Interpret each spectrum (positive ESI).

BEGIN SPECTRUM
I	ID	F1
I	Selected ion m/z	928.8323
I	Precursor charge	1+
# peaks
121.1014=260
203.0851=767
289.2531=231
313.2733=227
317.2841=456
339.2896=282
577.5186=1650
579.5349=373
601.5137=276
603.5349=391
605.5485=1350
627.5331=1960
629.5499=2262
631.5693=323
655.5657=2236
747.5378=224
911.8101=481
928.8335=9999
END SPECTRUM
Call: Level 3: TG 56:4 | C59H106O6 | [M+NH4]+. Only the total of carbons and double bonds is known. Retention 12.6 min. Collision energy 21.
Peaks:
121.1014 C9H13+
203.0851 C16H11+
289.2531 C20H33O+
313.2733 C19H37O3+
317.2841 C22H37O+
339.2896 C21H39O3+
577.5186 C37H69O4+
579.5349 C37H71O4+
603.5349 C39H71O4+
605.5485 C39H73O4+
627.5331 C41H71O4+
629.5499 C41H73O4+
655.5657 C43H75O4+
928.8335 C59H110NO6+ (precursor)

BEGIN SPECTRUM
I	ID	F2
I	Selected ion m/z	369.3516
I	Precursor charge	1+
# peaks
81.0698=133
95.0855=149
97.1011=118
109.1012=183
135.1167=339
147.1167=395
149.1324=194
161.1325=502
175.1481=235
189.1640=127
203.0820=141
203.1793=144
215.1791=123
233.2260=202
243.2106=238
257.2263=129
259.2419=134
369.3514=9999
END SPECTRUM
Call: The ion is C27H45+. Class: Steroids and steroid derivatives. May be an in-source fragment. Retention 12.3 min. Collision energy 21.
Peaks:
81.0698 C6H9+
95.0855 C7H11+
97.1011 C7H13+
109.1012 C8H13+
135.1167 C10H15+
147.1167 C11H15+
149.1324 C11H17+
161.1325 C12H17+
175.1481 C13H19+
189.1640 C14H21+
203.1793 C15H23+
215.1791 C16H23+
233.2260 C17H29+
243.2106 C18H27+
257.2263 C19H29+
259.2419 C19H31+
369.3514 C27H45+ (precursor)

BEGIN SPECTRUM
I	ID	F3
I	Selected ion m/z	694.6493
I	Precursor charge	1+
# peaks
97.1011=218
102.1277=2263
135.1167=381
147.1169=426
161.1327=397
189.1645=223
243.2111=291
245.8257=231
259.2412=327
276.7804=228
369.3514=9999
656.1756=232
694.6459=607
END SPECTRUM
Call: The ion is C47H84NO2+. Class: Steroids and steroid derivatives. Retention 12.4 min. Collision energy 21.
Peaks:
147.1169 C11H15+
369.3514 C27H45+
694.6459 C47H84NO2+ (precursor)

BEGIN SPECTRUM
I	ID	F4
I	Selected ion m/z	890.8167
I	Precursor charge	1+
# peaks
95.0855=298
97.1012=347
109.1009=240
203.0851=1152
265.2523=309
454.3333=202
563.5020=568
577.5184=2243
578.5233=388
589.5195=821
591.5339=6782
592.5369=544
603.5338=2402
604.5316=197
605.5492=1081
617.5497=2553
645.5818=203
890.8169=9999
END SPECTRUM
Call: [M+NH4]+ of TG 53:2, C56H104O6 (rule-based lipid annotation). Retention 12.5 min. Collision energy 21.
Peaks:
95.0855 C7H11+
97.1012 C7H13+
203.0851 C16H11+
265.2523 C18H33O+
563.5020 C36H67O4+
577.5184 C37H69O4+
589.5195 C38H69O4+
591.5339 C38H71O4+
603.5338 C39H71O4+
605.5492 C39H73O4+
617.5497 C40H73O4+
890.8169 C56H108NO6+ (precursor)

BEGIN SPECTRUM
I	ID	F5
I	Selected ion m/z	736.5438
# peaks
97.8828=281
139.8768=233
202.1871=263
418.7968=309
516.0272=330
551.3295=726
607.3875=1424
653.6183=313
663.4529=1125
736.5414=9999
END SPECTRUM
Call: Not annotated. Retention 12.1 min. Collision energy 21.

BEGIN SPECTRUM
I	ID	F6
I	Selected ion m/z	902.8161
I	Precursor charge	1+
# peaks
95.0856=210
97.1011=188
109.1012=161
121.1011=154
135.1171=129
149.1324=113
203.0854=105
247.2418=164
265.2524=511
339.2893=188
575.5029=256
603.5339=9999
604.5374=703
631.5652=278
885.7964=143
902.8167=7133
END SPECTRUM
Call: Level 3: TG 54:3 | C57H104O6 | [M+NH4]+. Retention 12.3 min. Collision energy 21.
Peaks:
265.2524 C18H33O+
603.5339 C39H71O4+
902.8167 C57H108NO6+ (precursor)

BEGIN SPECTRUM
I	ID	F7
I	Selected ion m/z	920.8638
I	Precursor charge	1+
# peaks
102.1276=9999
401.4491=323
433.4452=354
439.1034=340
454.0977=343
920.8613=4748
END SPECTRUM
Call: The ion is C58H114NO6+. Retention 12.0 min. Collision energy 21.

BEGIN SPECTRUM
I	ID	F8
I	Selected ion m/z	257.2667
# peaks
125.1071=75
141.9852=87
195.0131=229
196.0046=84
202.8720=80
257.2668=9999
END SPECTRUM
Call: Not annotated. Retention 12.6 min. Collision energy 21.

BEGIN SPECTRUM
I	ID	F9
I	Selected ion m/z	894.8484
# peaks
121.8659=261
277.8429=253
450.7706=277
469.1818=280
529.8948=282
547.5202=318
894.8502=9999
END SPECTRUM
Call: No confident match or formula. Retention 12.1 min. Collision energy 21.

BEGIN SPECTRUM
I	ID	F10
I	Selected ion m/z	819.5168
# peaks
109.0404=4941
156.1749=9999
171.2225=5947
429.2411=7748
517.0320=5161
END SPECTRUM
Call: Unassigned. Retention 12.5 min. Collision energy 21.

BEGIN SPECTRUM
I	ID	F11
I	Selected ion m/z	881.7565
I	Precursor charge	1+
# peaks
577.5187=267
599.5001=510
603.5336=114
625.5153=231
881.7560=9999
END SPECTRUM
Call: Likely formula C55H102O6 ([M+Na]+, ion C55H102NaO6+). Class: Glycerolipids. Retention 12.3 min. Collision energy 21.
Peaks:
577.5187 C37H69O4+
599.5001 C37H68NaO4+
625.5153 C39H70NaO4+
881.7560 C55H102NaO6+ (precursor)

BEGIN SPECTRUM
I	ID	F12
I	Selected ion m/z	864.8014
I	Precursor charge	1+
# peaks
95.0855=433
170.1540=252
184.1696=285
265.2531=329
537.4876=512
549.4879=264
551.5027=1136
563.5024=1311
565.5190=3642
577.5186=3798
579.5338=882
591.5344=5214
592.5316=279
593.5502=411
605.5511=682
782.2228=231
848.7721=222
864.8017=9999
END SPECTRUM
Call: triacylglycerol; TG 51:1; C54H102O6; [M+NH4]+. Retention 12.4 min. Collision energy 21.
Peaks:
95.0855 C7H11+
170.1540 C10H20NO+
184.1696 C11H22NO+
265.2531 C18H33O+
537.4876 C34H65O4+
549.4879 C35H65O4+
551.5027 C35H67O4+
563.5024 C36H67O4+
565.5190 C36H69O4+
577.5186 C37H69O4+
579.5338 C37H71O4+
591.5344 C38H71O4+
593.5502 C38H73O4+
605.5511 C39H73O4+
848.7721 C53H102NO6+ (loss of CH4)
864.8017 C54H106NO6+ (precursor)

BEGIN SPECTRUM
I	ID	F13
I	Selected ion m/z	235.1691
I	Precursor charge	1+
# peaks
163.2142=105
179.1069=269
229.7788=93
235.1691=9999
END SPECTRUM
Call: The ion is C15H23O2+. Retention 12.5 min. Collision energy 21.
Peaks:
179.1069 C11H15O2+ (loss of C4H8)
235.1691 C15H23O2+ (precursor)

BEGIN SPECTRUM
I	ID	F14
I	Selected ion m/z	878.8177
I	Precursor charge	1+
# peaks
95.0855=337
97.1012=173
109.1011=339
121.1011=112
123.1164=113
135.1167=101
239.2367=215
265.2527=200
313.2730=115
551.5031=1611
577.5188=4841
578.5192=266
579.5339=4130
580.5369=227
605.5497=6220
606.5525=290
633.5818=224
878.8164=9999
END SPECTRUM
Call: Lipid: TG 52:1 (C55H104O6, [M+NH4]+). Retention 12.6 min. Collision energy 21.
Peaks:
95.0855 C7H11+
109.1011 C8H13+
551.5031 C35H67O4+
577.5188 C37H69O4+
579.5339 C37H71O4+
605.5497 C39H73O4+
878.8164 C55H108NO6+ (precursor)

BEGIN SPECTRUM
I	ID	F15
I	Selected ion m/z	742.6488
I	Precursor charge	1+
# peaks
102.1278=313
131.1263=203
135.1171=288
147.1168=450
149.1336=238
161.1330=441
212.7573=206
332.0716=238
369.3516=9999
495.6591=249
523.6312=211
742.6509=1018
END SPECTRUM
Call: Level 3: CE 24:6 | C51H80O2 | [M+NH4]+. Retention 12.1 min. Collision energy 21.
Peaks:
147.1168 C11H15+
161.1330 C12H17+
369.3516 C27H45+
742.6509 C51H84NO2+ (precursor)

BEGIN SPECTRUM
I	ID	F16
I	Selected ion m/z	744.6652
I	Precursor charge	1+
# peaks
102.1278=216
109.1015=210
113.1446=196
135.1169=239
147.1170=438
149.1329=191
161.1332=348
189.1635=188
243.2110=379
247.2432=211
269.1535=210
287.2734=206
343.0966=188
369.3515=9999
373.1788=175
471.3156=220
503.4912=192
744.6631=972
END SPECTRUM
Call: cholesteryl ester; CE 24:5; C51H82O2; [M+NH4]+. Retention 12.4 min. Collision energy 21.
Peaks:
147.1170 C11H15+
369.3515 C27H45+
744.6631 C51H86NO2+ (precursor)

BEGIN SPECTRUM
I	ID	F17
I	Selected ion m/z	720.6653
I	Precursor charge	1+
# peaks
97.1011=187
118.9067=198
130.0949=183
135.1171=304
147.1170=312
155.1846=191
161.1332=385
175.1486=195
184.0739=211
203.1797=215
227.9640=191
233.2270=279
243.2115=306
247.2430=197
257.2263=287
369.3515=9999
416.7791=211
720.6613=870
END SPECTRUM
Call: [M+NH4]+ of CE 22:3, C49H82O2 (rule-based lipid annotation). Retention 12.6 min. Collision energy 21.
Peaks:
369.3515 C27H45+
720.6613 C49H86NO2+ (precursor)

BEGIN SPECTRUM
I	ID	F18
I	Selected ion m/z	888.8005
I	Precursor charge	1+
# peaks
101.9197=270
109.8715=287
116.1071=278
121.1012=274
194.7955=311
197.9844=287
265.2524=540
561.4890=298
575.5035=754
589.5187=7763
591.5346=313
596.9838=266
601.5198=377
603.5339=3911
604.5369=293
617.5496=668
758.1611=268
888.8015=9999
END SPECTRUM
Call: Tentative composition C56H106NO6+. Retention 12.2 min. Collision energy 21.
Peaks:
265.2524 C18H33O+
575.5035 C37H67O4+
589.5187 C38H69O4+
591.5346 C38H71O4+
601.5198 C39H69O4+
603.5339 C39H71O4+
617.5496 C40H73O4+
888.8015 C56H106NO6+ (precursor)

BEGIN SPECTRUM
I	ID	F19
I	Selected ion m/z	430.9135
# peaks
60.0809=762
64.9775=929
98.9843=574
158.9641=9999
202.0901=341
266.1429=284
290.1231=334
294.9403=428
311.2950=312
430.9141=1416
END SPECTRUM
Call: Unassigned. Retention 12.1 min. Collision energy 21.

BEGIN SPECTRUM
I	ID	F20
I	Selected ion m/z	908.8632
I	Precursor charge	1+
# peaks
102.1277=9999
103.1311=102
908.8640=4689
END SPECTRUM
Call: The ion is C57H114NO6+. Retention 12.1 min. Collision energy 21.

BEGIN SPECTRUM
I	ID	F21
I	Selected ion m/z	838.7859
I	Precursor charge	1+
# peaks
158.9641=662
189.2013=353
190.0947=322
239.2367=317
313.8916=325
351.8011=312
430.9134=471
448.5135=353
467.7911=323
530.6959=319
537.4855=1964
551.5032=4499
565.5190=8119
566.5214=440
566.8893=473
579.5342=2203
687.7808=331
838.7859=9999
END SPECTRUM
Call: [M+NH4]+ of TG 49:0, C52H100O6 (rule-based lipid annotation). Retention 12.4 min. Collision energy 21.
Peaks:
551.5032 C35H67O4+
565.5190 C36H69O4+
579.5342 C37H71O4+
838.7859 C52H104NO6+ (precursor)

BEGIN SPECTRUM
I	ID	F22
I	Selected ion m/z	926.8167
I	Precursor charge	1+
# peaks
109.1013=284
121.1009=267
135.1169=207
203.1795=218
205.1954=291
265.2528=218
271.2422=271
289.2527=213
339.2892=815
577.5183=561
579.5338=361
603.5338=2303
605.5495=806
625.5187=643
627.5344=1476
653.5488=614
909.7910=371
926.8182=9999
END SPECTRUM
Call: [M+NH4]+ of TG 56:5, C59H104O6 (rule-based lipid annotation). Only the total of carbons and double bonds is known. Retention 12.3 min. Collision energy 21.
Peaks:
109.1013 C8H13+
121.1009 C9H13+
135.1169 C10H15+
203.1795 C15H23+
205.1954 C15H25+
265.2528 C18H33O+
271.2422 C20H31+
289.2527 C20H33O+
339.2892 C21H39O3+
577.5183 C37H69O4+
579.5338 C37H71O4+
603.5338 C39H71O4+
605.5495 C39H73O4+
625.5187 C41H69O4+
627.5344 C41H71O4+
653.5488 C43H73O4+
909.7910 C59H105O6+ (loss of NH3)
926.8182 C59H108NO6+ (precursor)

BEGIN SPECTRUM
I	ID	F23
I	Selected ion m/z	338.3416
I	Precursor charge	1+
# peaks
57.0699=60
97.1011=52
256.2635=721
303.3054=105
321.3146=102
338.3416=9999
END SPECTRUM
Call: Likely formula C22H43NO ([M+H]+, ion C22H44NO+). Retention 12.3 min. Collision energy 21.
Peaks:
57.0699 C4H9+
97.1011 C7H13+
256.2635 C16H34NO+ (loss of C6H10)
303.3054 C22H39+ (loss of H2O + NH3)
321.3146 C22H41O+ (loss of NH3)
338.3416 C22H44NO+ (precursor)

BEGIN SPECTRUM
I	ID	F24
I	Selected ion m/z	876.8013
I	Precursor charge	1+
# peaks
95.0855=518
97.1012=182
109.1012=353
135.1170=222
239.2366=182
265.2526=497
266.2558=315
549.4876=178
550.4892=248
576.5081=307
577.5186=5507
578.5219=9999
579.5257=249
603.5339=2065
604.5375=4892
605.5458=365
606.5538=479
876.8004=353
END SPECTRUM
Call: Level 3: TG 52:2 | C55H102O6 | [M+NH4]+. Retention 12.2 min. Collision energy 21.
Peaks:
95.0855 C7H11+
265.2526 C18H33O+
577.5186 C37H69O4+
603.5339 C39H71O4+
876.8004 C55H106NO6+ (precursor)

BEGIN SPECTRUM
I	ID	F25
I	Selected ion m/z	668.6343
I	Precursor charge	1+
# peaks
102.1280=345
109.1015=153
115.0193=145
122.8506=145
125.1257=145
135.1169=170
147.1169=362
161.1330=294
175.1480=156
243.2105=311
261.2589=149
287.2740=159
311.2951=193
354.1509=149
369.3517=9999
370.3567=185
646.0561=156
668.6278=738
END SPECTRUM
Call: [M+NH4]+ of CE 18:1, C45H78O2 (rule-based lipid annotation). Retention 12.3 min. Collision energy 21.
Peaks:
369.3517 C27H45+
668.6278 C45H82NO2+ (precursor)

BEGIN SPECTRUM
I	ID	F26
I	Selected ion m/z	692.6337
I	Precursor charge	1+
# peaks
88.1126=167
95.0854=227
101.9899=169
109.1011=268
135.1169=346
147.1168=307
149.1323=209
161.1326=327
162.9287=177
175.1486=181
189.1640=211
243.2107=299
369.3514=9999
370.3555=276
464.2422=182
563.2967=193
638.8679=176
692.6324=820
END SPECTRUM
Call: CE 20:3, C47H78O2, [M+NH4]+; cholesteryl ester by its class-specific fragments. Retention 12.1 min. Collision energy 21.
Peaks:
369.3514 C27H45+
692.6324 C47H82NO2+ (precursor)

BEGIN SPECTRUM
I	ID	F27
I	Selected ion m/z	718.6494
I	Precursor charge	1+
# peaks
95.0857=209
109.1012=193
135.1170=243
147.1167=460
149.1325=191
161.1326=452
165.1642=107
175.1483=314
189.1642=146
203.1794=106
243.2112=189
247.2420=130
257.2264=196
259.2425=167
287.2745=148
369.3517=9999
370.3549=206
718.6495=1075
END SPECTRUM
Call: Fragments are those of a cholesteryl ester. Mass fits CE 22:4, C49H80O2, as [M+NH4]+. The chain is known only by its carbons and double bonds. Retention 12.2 min. Collision energy 21.
Peaks:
147.1167 C11H15+
161.1326 C12H17+
369.3517 C27H45+
718.6495 C49H84NO2+ (precursor)

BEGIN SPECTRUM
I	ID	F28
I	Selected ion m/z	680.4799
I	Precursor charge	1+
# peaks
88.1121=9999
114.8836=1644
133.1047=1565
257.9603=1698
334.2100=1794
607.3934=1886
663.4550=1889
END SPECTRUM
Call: The ion is C42H67NO4P+. This ion alone may not settle the call. Retention 12.3 min. Collision energy 21.
Peaks:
663.4550 C42H64O4P+ (loss of NH3)

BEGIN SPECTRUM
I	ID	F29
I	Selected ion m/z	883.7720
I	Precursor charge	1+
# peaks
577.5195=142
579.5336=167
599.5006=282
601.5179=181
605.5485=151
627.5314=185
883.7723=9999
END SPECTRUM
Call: Likely formula C55H104O6 ([M+Na]+, ion C55H104NaO6+). Retention 12.6 min. Collision energy 21.
Peaks:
577.5195 C37H69O4+
599.5006 C37H68NaO4+
627.5314 C39H72NaO4+
883.7723 C55H104NaO6+ (precursor)

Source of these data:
Source: Homo sapiens; human cytomegalovirus
Mass spectrometer: Thermo Orbitrap Exploris 240
Dose: 100 ug/mL
Treatment: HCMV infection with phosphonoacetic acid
Time: 72 hours post infection
Material: cultured primary fibroblast cells
Method: positive mode, reversed phase C18
Strain: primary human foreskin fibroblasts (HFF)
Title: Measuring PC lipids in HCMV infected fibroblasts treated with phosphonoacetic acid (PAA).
